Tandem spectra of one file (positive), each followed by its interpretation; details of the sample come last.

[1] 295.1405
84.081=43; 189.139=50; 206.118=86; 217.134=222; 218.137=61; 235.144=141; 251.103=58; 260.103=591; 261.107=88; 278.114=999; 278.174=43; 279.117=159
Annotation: C13H19N4O4+; most likely C13H15N3O4 as [M+NH4]+. No structure assigned. tR 115 s.
Peak formulas, by exact mass: 84.081 C5H10N+; 189.139 C12H17N2+; 206.118 C12H16NO2+ (loss of CH3N3O2); 251.103 C12H15N2O4+ (loss of CH4N2); 260.103 C13H14N3O3+ (loss of H2O + NH3); 278.114 C13H16N3O4+ (loss of NH3)

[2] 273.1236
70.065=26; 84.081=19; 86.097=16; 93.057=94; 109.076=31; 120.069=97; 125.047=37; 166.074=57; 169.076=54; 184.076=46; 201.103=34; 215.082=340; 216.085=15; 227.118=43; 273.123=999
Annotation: Ion formula C15H17N2O3+; adduct and structure open. tR 116 s.
Candidates for C15H16N2O3 [M+H]+, with the chance of each: O=C(O)C(Cc1ccc(O)cc1)NCc1cccnc1 21%; not listed 79%
Peak formulas, by exact mass: 70.065 C4H8N+; 84.081 C5H10N+; 86.097 C5H12N+; 93.057 C6H7N+•; 109.076 C6H9N2+; 120.069 C7H8N2+•; 125.047 C6H7NO2+•; 166.074 C8H10N2O2+•; 169.076 C11H9N2+; 184.076 C12H10NO+ (loss of C3H7NO2); 201.103 C12H13N2O+ (loss of C3H4O2); 215.082 C12H11N2O2+ (loss of C3H6O); 227.118 C14H15N2O+ (loss of CH2O2); 273.123 C15H17N2O3+ precursor

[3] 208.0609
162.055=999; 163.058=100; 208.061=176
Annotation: Ion formula C10H10NO4+; adduct and structure open. tR 116 s.
Peak formulas, by exact mass: 162.055 C9H8NO2+ (loss of CH2O2); 208.061 C10H10NO4+ precursor

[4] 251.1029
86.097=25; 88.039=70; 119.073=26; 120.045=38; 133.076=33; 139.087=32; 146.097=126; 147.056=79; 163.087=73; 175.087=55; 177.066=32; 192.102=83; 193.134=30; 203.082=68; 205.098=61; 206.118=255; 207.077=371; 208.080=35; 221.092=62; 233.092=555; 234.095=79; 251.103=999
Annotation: Ion formula C12H15N2O4+; adduct and structure open. tR 117 s.
Peak formulas, by exact mass: 88.039 C3H6NO2+; 120.045 C7H6NO+; 133.076 C8H9N2+; 139.087 C7H11N2O+; 146.097 C10H12N+; 147.056 C8H7N2O+; 163.087 C9H11N2O+ (loss of C3H4O3); 175.087 C10H11N2O+ (loss of C2H4O3); 177.066 C9H9N2O2+ (loss of C3H6O2); 192.102 C11H14NO2+ (loss of CHNO2); 203.082 C11H11N2O2+ (loss of CH4O2); 205.098 C11H13N2O2+ (loss of CH2O2); 207.077 C10H11N2O3+ (loss of C2H4O); 221.092 C11H13N2O3+ (loss of CH2O); 233.092 C12H13N2O3+ (loss of H2O); 251.103 C12H15N2O4+ precursor

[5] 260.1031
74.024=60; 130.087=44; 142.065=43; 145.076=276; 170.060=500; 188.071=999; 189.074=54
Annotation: Ion formula C13H14N3O3+; adduct and structure open. Likely class: Carboxylic acids and derivatives. tR 117 s.
Peak formulas, by exact mass: 74.024 C2H4NO2+; 142.065 C10H8N+; 145.076 C9H9N2+; 170.060 C11H8NO+ (loss of C2H6N2O2); 188.071 C11H10NO2+ (loss of C2H4N2O)

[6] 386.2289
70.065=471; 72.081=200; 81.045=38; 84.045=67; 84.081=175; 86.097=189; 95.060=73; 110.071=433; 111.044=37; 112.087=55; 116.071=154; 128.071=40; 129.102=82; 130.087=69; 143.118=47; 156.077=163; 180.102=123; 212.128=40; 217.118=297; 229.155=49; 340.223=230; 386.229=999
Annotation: C18H32N3O6+; most likely C18H31N3O6 as [M+H]+. No structure assigned. tR 117 s.
Peak formulas, by exact mass: 70.065 C4H8N+; 72.081 C4H10N+; 81.045 C4H5N2+; 84.045 C4H6NO+; 84.081 C5H10N+; 86.097 C5H12N+; 95.060 C5H7N2+; 110.071 C5H8N3+; 111.044 C6H7O2+; 112.087 C5H10N3+; 116.071 C5H10NO2+; 128.071 C6H10NO2+; 129.102 C6H13N2O+; 130.087 C6H12NO2+; 143.118 C7H15N2O+; 156.077 C6H10N3O2+; 180.102 C10H14NO2+; 212.128 C11H18NO3+; 217.118 C9H17N2O4+; 229.155 C11H21N2O3+; 340.223 C17H30N3O4+ (loss of CH2O2); 386.229 C18H32N3O6+ precursor

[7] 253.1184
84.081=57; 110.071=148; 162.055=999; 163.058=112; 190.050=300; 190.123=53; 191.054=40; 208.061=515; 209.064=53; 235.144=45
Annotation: C12H17N2O4+; most likely C12H13NO4 as [M+NH4]+. No structure assigned. tR 120 s.
Peak formulas, by exact mass: 84.081 C5H10N+; 162.055 C9H8NO2+ (loss of C3H9NO2); 190.050 C10H8NO3+ (loss of C2H9NO); 208.061 C10H10NO4+ (loss of C2H7N)

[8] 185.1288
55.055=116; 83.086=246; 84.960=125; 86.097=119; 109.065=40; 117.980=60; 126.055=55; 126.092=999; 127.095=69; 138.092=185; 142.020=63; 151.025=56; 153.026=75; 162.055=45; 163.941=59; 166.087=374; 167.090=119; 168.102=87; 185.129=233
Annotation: Ion formula C9H17N2O2+; adduct and structure open. tR 120 s.
Peak formulas, by exact mass: 55.055 C4H7+; 83.086 C6H11+; 86.097 C5H12N+ (loss of C4H5NO2); 109.065 C7H9O+ (loss of C2H8N2O); 126.055 C6H8NO2+ (loss of C3H9N); 126.092 C7H12NO+ (loss of C2H5NO); 138.092 C8H12NO+ (loss of CH5NO); 168.102 C9H14NO2+ (loss of NH3); 185.129 C9H17N2O2+ precursor

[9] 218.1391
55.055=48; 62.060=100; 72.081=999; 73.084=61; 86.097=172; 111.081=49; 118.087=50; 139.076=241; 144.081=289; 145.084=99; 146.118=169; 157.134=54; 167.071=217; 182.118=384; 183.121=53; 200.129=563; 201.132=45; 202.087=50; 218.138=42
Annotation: Ion formula C10H20NO4+; adduct and structure open. tR 123 s.
Peak formulas, by exact mass: 55.055 C4H7+; 62.060 C2H8NO+; 72.081 C4H10N+; 86.097 C5H12N+; 111.081 C7H11O+; 118.087 C5H12NO2+; 139.076 C8H11O2+ (loss of C2H9NO2); 146.118 C7H16NO2+ (loss of C3H4O2); 182.118 C10H16NO2+ (loss of 2 H2O); 200.129 C10H18NO3+ (loss of H2O); 218.138 C10H20NO4+ precursor

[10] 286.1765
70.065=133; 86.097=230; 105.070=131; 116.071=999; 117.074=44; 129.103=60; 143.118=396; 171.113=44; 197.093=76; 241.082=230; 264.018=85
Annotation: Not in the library, but it fragments like Valylproline (CC(C)C(N)C(=O)N1CCCC1C(=O)O) offset by +71.0371 = +C3H5NO. Likely C13H23N3O4, observed as [M+H]+. The link is tentative. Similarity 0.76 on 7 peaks. tR 125 s.
Peak formulas, by exact mass: 70.065 C4H8N+; 86.097 C5H12N+; 116.071 C5H10NO2+; 129.103 C6H13N2O+; 143.118 C7H15N2O+; 197.093 C9H13N2O3+ (loss of C4H11NO)

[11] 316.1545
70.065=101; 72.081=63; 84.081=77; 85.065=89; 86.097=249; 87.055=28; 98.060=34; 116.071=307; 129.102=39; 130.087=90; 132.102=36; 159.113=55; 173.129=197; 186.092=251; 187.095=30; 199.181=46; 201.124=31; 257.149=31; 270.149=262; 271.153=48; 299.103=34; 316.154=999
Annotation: Ion formula C18H22NO4+; adduct and structure open. tR 126 s.
Peak formulas, by exact mass: 70.065 C4H8N+; 72.081 C4H10N+; 84.081 C5H10N+; 85.065 C5H9O+; 86.097 C5H12N+; 98.060 C5H8NO+; 116.071 C5H10NO2+; 130.087 C6H12NO2+; 132.102 C6H14NO2+; 186.092 C12H12NO+; 270.149 C17H20NO2+ (loss of CH2O2); 316.154 C18H22NO4+ precursor

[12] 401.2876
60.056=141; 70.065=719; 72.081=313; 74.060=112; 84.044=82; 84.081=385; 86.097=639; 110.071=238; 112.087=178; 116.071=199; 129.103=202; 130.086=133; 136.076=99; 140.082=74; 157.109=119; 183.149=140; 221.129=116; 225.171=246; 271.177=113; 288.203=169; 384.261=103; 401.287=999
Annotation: isoleucylleucylarginine, CCC(C)C(N)C(=O)NC(CC(C)C)C(=O)NC(CCCN=C(N)N)C(=O)O or a close isomer (C18H36N6O4, [M+H]+). tR 126 s.
Peak formulas, by exact mass: 70.065 C4H8N+; 72.081 C4H10N+; 74.060 C3H8NO+; 84.044 C4H6NO+; 84.081 C5H10N+; 86.097 C5H12N+; 110.071 C5H8N3+; 112.087 C5H10N3+; 116.071 C5H10NO2+; 129.103 C6H13N2O+; 130.086 C6H12NO2+; 136.076 C8H10NO+; 140.082 C6H10N3O+; 157.109 C6H13N4O+; 183.149 C10H19N2O+; 225.171 C11H21N4O+; 271.177 C12H23N4O3+; 288.203 C12H26N5O3+; 384.261 C18H34N5O4+ (loss of NH3); 401.287 C18H37N6O4+ precursor

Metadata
Organism: Homo sapiens
Acquired on: Q Exactive
Preparation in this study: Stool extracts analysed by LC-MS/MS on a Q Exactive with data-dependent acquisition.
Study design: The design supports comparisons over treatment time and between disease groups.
Sample: time: week 2; material: feces; clinical group: ulcerative colitis
Data set: Untargeted Metabolomics Samples UCSD
Tags: untargeted metabolomics, LCMS
